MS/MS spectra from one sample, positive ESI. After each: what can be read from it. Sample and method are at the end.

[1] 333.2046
245.116 100 C15H17O3+ (loss of C5H12O)
175.039 28 C10H7O3+
333.205 20 C20H29O4+ precursor
189.054 20 C11H9O3+
246.119 19
301.178 18 C19H25O3+ (loss of CH4O)
227.107 12
217.120 11 C14H17O2+
161.060 6 C10H9O2+
176.041 6
277.140 6 C16H21O4+ (loss of C4H8)
201.089 5 C13H13O2+
121.067 5
83.084 5 C6H11+
302.180 5
249.114 4
149.058 4 C9H9O2+
199.108 4
174.066 4
-> Ion C20H29O4+, likely [M+H]+ of C20H28O4; structure open. Retention 5.3 min.

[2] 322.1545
266.092 100 C15H12N3O2+ (loss of C4H8)
322.155 85 C19H20N3O2+ precursor
254.089 38
238.096 31 C14H12N3O+ (loss of C5H8O)
169.075 28 C11H9N2+
267.097 21
253.082 8
170.080 7
192.061 7
306.115 6
268.093 6
155.058 6 C10H7N2+
255.096 6
185.066 5
231.241 5
226.100 5
320.130 5
174.066 5
237.100 4 C15H13N2O+ (loss of C4H7NO)
-> Ion C19H20N3O2+, likely [M+H]+ of C19H19N3O2; structure open. Retention 5.4 min.

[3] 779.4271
390.216 100 C24H28N3O2+
322.154 74 C19H20N3O2+
334.156 61
266.091 38 C15H12N3O2+
391.220 26
254.091 24 C14H12N3O2+
323.157 19
335.158 17
321.146 12
237.137 9 C16H17N2+
267.092 6
169.075 5 C11H9N2+
777.493 5
392.222 5
-> Composition C48H55N6O4+; not identified further. Retention 5.4 min.

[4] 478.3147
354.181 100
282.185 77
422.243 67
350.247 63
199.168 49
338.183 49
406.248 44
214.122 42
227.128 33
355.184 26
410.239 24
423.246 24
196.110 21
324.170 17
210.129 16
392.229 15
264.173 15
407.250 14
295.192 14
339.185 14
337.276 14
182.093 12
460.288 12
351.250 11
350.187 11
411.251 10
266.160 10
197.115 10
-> Unknown. Retention 5.6 min.

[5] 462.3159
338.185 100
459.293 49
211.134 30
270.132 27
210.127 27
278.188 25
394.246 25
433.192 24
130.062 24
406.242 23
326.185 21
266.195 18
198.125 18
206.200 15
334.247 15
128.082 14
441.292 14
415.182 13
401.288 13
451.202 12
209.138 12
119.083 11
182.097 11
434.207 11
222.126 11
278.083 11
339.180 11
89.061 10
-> No confident match or formula. Retention 5.9 min.

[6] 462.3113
338.186 100 C20H24N3O2+
406.249 99 C25H32N3O2+ (loss of C4H8)
266.189 30 C19H24N+
407.251 27
198.127 26 C14H16N+
334.252 23 C24H32N+
394.249 23
339.188 21
462.311 18 C29H40N3O2+ precursor
211.134 16 C15H17N+•
270.123 15 C15H16N3O2+
326.185 14 C19H24N3O2+
210.127 13 C15H16N+
264.174 9 C19H22N+
278.190 8 C20H24N+
279.197 8
267.191 6
130.064 6 C9H8N+ indolylmethyl (quinolinium)
335.255 6
395.251 6
199.130 5
196.111 4 C14H14N+
212.140 4
-> [M+H]+, C29H39N3O2, C=CC(C)(C)c1[nH]c2c(CC=C(C)C)cc(CC=C(C)C)cc2c1CC1NC(=O)C(C)NC1=O, echinulin [level 2] No standard was run, so an isomer is possible. Retention 6.2 min.

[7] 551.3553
551.355 100 C29H52NaO8+ precursor
433.255 3 C23H38NaO6+
493.280 3
89.059 2
231.209 2 C17H27+
471.298 2
133.086 1
177.109 1
373.239 1
291.230 1
465.243 1 C23H38NaO8+ (loss of C6H14)
411.272 1
121.100 1 C9H13+
133.100 1 C10H13+
351.254 1
221.142 1
494.283 1
549.302 1
227.200 1 C14H27O2+
199.094 1
531.382 1
434.252 1
166.091 1
472.302 1
491.299 1 C26H44NaO7+ (loss of C3H8O)
431.277 1
175.145 1
147.116 1 C11H15+
-> Ion C29H52NaO8+, likely [M+Na]+ of C29H52O8; structure open. This ion alone may not settle the call. Retention 6.4 min.

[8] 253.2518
253.252 100 C17H33O+ precursor
141.126 77 C9H17O+
109.102 20
235.240 16 C17H31+ (loss of H2O)
81.069 15 C6H9+
123.115 15 C9H15+
97.100 13 C7H13+
95.085 13 C7H11+
111.116 9 C8H15+
142.129 9
169.159 6
137.130 5
83.086 5 C6H11+
-> Composition C17H33O+; not identified further. Retention 6.6 min.

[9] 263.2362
263.235 100 C18H31O+ precursor
245.225 56 C18H29+ (loss of H2O)
95.084 17 C7H11+
107.085 16 C8H11+
109.102 13 C8H13+
121.099 12
123.116 11 C9H15+
246.231 10
137.129 9
133.098 7
81.070 6 C6H9+
161.130 6
149.131 6 C11H17+
142.127 5
119.084 5 C9H11+
219.210 5 C16H27+ (loss of C2H4O)
189.162 5 C14H21+ (loss of C4H10O)
99.082 4
141.123 4
79.055 4 C6H7+
143.145 4
179.853 4
93.068 3
177.159 3
111.117 3 C8H15+
152.120 3
83.085 3 C6H11+
169.160 3
-> Composition C18H31O+; not identified further. Likely class: Fatty Acyls. Retention 6.6 min.

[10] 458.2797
390.217 100 C24H28N3O2+ (loss of C5H8)
402.217 91 C25H28N3O2+ (loss of C4H8)
334.155 74 C20H20N3O2+
322.156 52 C19H20N3O2+
458.279 38 C29H36N3O2+ precursor
391.219 28
266.091 26 C15H12N3O2+
389.208 22 C24H27N3O2+•
335.157 21
321.146 18 C19H19N3O2+•
403.223 17
333.144 12 C20H19N3O2+•
254.091 10 C14H12N3O2+
318.124 9 C19H16N3O2+
323.155 8
169.076 8 C11H9N2+
306.124 8 C18H16N3O2+
267.091 6
404.231 6 C25H30N3O2+ (loss of C4H6)
320.136 5 C19H18N3O2+
319.129 5
304.112 5
237.139 4
238.098 4
392.220 4
346.155 4 C21H20N3O2+
219.209 4 C16H27+
-> Ion C29H36N3O2+, likely [M+H]+ of C29H35N3O2; structure open. Retention 6.7 min.
Chance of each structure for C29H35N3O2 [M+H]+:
  C=CC(C)(C)c1[nH]c2c(CC=C(C)C)cc(CC=C(C)C)cc2c1C=c1nc(O)c(=C)[nH]c1=O: 9%
  C=CC(C)(C)c1[nH]c2ccc(CC=C(C)C)c(CC=C(C)C)c2c1C=c1nc(O)c(=C)[nH]c1=O: 3%
  none of these: 88%

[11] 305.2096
249.148 100 C15H21O3+ (loss of C4H8)
305.210 25 C19H29O3+ precursor
250.151 14
161.059 10 C10H9O2+
165.052 8 C9H9O3+
175.073 7
151.037 5 C8H7O3+
-> Level 3: C19H28O3 | [M+H]+ | Flavoglaucin or isomer | CCCCCCCc1c(O)cc(CC=C(C)C)c(O)c1C=O The spectrum does not separate it from CCCC=CCCc1c(O)cc(CCC(C)C)c(O)c1C=O. Retention 7.0 min.

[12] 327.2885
299.257 100 C18H35O3+ (loss of C2H4)
141.127 32 C9H17O+
300.261 26
263.237 23 C18H31O+ (loss of C2H8O2)
253.253 19
281.248 18 C18H33O2+ (loss of C2H6O)
83.084 16
97.101 11 C7H13+
109.101 11 C8H13+
285.297 10
95.086 8 C7H11+
107.086 8 C8H11+
123.118 7
179.181 7
245.230 7
101.057 7
147.115 6 C11H15+
207.178 6
179.144 6
111.116 6 C8H15+
284.291 5
125.131 5 C9H17+
300.229 5
252.118 4
-> Ion C20H39O3+, likely [M+H]+ of C20H38O3; structure open. Retention 7.7 min.
Chance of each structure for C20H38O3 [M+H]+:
  ethyl 10-oxooctadecanoate, CCCCCCCCC(=O)CCCCCCCCC(=O)OCC: 25%
  none of these: 75%

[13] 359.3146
267.267 100 C18H35O+ (loss of C3H8O3)
341.305 97 C21H41O3+ (loss of H2O)
83.085 22 C6H11+
95.084 22 C7H11+
109.100 22 C8H13+
123.115 21 C9H15+
97.101 16 C7H13+
342.313 15
125.129 15
85.103 14
286.281 14
249.260 12
111.121 10
357.286 10
185.156 8
137.132 8 C10H17+
193.193 7 C14H25+
344.764 7
155.178 6
268.271 6
139.147 6 C10H19+
303.290 6
345.272 6
84.088 5
165.162 5 C12H21+
285.284 5
113.130 5
169.101 5
-> Level 3: related to the [M+H]+ ion of Ceratodictyol, CCCCCCCCCCC(O)C=CCCCOCC(O)CO, with +C2H4 (+28.0313 Da). Likely C21H42O4, observed as [M+H]+. Reads as C2H4 more (chain two carbons longer, or two methyls). The scaffold is a hypothesis. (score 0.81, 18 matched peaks). Retention 7.7 min.

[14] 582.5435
264.268 100 C18H34N+
564.533 52 C36H70NO3+ (loss of H2O)
265.270 18
282.277 16 C18H36NO+
252.268 15 C17H34N+
243.101 14
565.538 13
299.164 7
566.544 7
82.064 6 C5H8N+
516.519 6
131.070 5 C6H11O3+
546.522 5 C36H68NO2+ (loss of 2 H2O)
465.390 5
121.101 5 C9H13+
165.089 5 C10H13O2+
123.113 4
149.132 4 C11H17+
302.180 4
435.368 4
547.527 4
253.272 4
-> Ion C36H72NO4+, likely [M+H]+ of C36H71NO4; structure open. Likely class: Sphingolipids. Retention 8.8 min.

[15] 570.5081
570.508 100 C34H68NO5+ precursor
552.495 64 C34H66NO4+ (loss of H2O)
175.132 31 C9H19O3+
280.262 28 C18H34NO+
534.501 19
553.501 17
117.092 16
298.271 15 C18H36NO2+
233.176 15 C15H23NO+•
568.408 12
81.071 12 C6H9+
567.437 11
568.455 9
262.251 8 C18H32N+
115.078 8
567.575 7
284.306 7
566.458 7
234.180 7
175.026 6
199.160 6
407.299 6
181.131 6
535.496 6
146.113 6
204.156 6
109.098 6
101.058 6 C5H9O2+
-> Composition C34H68NO5+; not identified further. Retention 8.9 min.

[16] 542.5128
542.515 100 C33H68NO4+ precursor
524.505 54 C33H66NO3+ (loss of H2O)
252.269 20 C17H34N+
270.277 20 C17H36NO+
506.494 16
525.503 16
123.117 8 C9H15+
507.500 8
539.448 7
284.288 6
253.276 6
300.285 4
109.100 4 C8H13+
526.554 4
489.477 4
175.137 3
240.237 3
97.100 3 C7H13+
128.106 3 C7H14NO+
288.285 3
271.287 3
522.498 3
540.527 3
312.294 3
447.914 3
540.503 3
539.498 3
184.138 3
-> Ion C33H68NO4+, likely [M+H]+ of C33H67NO4; structure open. Likely class: Sphingolipids. Retention 9.1 min.

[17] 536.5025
518.492 100 C34H64NO2+ (loss of H2O)
262.253 81 C18H32N+
263.260 27
264.264 25
101.072 24
282.279 15 C18H36NO+
519.499 14
236.230 13
280.266 12
500.482 10 C34H62NO+ (loss of 2 H2O)
533.411 8
284.297 8
282.304 7
428.739 6
533.348 6
102.066 6
283.277 6
534.384 6
83.086 6 C6H11+
254.245 5 C16H32NO+
84.088 5
252.267 5 C17H34N+
520.494 5
128.067 5
158.127 5
97.100 5 C7H13+
479.328 4
224.239 4
-> Ion C34H66NO3+, likely [M+H]+ of C34H65NO3; structure open. Likely class: Sphingolipids. Retention 9.4 min.

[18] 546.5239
264.267 100 C18H34N+
546.525 93 C36H68NO2+ precursor
252.266 34 C17H34N+
282.279 32 C18H36NO+
479.325 31
528.519 18
543.378 17
265.267 15
250.248 12
544.384 11
135.122 11
110.072 9
159.112 9
272.191 9
264.052 9
286.241 9
480.325 9
226.936 8
283.284 8
143.081 8
497.356 8
270.272 8
311.111 7
264.226 7
544.908 6
263.247 6
541.030 6
265.984 5
-> Composition C36H68NO2+; not identified further. Retention 9.9 min.

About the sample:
Sample origin: Homo sapiens
MS platform: maXis
Preparation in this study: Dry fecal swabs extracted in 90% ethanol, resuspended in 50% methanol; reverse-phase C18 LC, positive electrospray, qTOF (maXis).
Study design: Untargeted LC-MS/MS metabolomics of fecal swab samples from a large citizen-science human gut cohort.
Clinical group: healthy
Material: feces
Extract: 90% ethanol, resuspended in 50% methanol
Data set: AmericanGut3K dataset
